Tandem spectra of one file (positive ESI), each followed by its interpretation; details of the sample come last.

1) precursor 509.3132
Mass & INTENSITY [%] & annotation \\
266.1489 & 100 & C16H21NNaO+ \\
268.1704 & 19 & C18H22NO+ \\
267.1535 & 19 &  \\
264.1361 & 11 &  \\
235.2235 & 7 &  \\
471.1339 & 7 &  \\
348.2103 & 7 &  \\
146.9987 & 7 &  \\
228.9910 & 7 &  \\
285.1651 & 7 & C22H21+ \\
409.1655 & 7 &  \\
190.9556 & 7 &  \\
269.1721 & 7 &  \\
324.2480 & 7 &  \\
The ion is C32H42N2NaO2+. This ion alone may not settle the call. tR 5.4 min.

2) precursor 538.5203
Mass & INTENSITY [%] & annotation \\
264.2673 & 100 & C18H34N+ \\
282.2797 & 29 & C18H36NO+ \\
265.2716 & 26 &  \\
252.2666 & 18 & C17H34N+ \\
256.2582 & 17 &  \\
283.2845 & 16 &  \\
257.2644 & 11 &  \\
299.3036 & 11 &  \\
74.0665 & 10 &  \\
426.7931 & 9 &  \\
108.0835 & 9 &  \\
45.0180 & 9 &  \\
173.8922 & 8 &  \\
281.2043 & 8 &  \\
ceramide; Cer 18:1;O2/16:0; C34H67NO3; [M+H]+. tR 12.5 min.

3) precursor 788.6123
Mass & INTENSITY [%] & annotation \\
184.0714 & 100 &  \\
605.5485 & 22 & C39H73O4+ \\
606.5494 & 11 &  \\
124.9957 & 9 &  \\
503.2892 & 8 &  \\
603.5261 & 7 &  \\
93.0718 & 6 &  \\
265.2474 & 6 &  \\
788.6125 & 6 & C44H87NO8P+ precursor \\
99.1119 & 6 &  \\
604.5250 & 6 & C38H70NO4+ \\
137.1339 & 6 &  \\
185.0753 & 6 &  \\
186.0917 & 6 & C12H12NO+ \\
[M+H]+ of PC 36:1, C44H86NO8P (rule-based lipid annotation). tR 6.8 min.

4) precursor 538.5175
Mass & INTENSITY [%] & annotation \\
264.2677 & 100 & C18H34N+ \\
282.2772 & 22 & C18H36NO+ \\
265.2711 & 16 &  \\
252.2660 & 13 & C17H34N+ \\
283.2837 & 11 &  \\
521.5129 & 6 &  \\
311.3006 & 5 &  \\
256.2608 & 4 & C16H34NO+ \\
284.2876 & 4 &  \\
249.1558 & 4 &  \\
135.1140 & 4 &  \\
Cer 18:1;O2/16:0, C34H67NO3, [M+H]+; ceramide by its class-specific fragments. tR 12.5 min.

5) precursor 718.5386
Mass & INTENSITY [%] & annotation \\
577.5170 & 100 & C37H69O4+ \\
184.0711 & 85 &  \\
578.5267 & 26 & C33H73NO4P+ \\
265.2555 & 19 &  \\
579.5286 & 17 &  \\
716.4737 & 16 &  \\
308.2946 & 13 & C20H38NO+ \\
266.2526 & 13 &  \\
319.2253 & 11 & C20H31O3+ \\
96.8805 & 11 &  \\
580.5371 & 10 &  \\
700.6158 & 10 &  \\
95.0829 & 10 &  \\
138.0551 & 10 & C7H8NO2+ \\
The ion is C39H77NO8P+. tR 7.5 min.

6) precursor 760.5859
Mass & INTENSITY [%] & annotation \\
184.0724 & 100 &  \\
758.6309 & 13 &  \\
760.5903 & 13 & C42H83NO8P+ precursor \\
185.0761 & 10 &  \\
757.5768 & 9 &  \\
522.4806 & 9 &  \\
211.2027 & 8 &  \\
101.0691 & 8 &  \\
560.4980 & 7 &  \\
71.0576 & 7 &  \\
308.2916 & 7 & C20H38NO+ \\
174.1441 & 7 &  \\
226.9861 & 7 &  \\
134.9939 & 6 &  \\
phosphatidylcholine; PC 34:1; C42H82NO8P; [M+H]+. Only the total of carbons and double bonds is known. tR 12.6 min.

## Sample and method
Species named by the depositors: Homo sapiens
Mass spectrometer: maXis
Preparation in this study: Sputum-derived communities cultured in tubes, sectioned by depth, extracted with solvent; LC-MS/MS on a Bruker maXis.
Treatment: untreated
Material: sputum culture section
Study: 3D WinCF Tubes
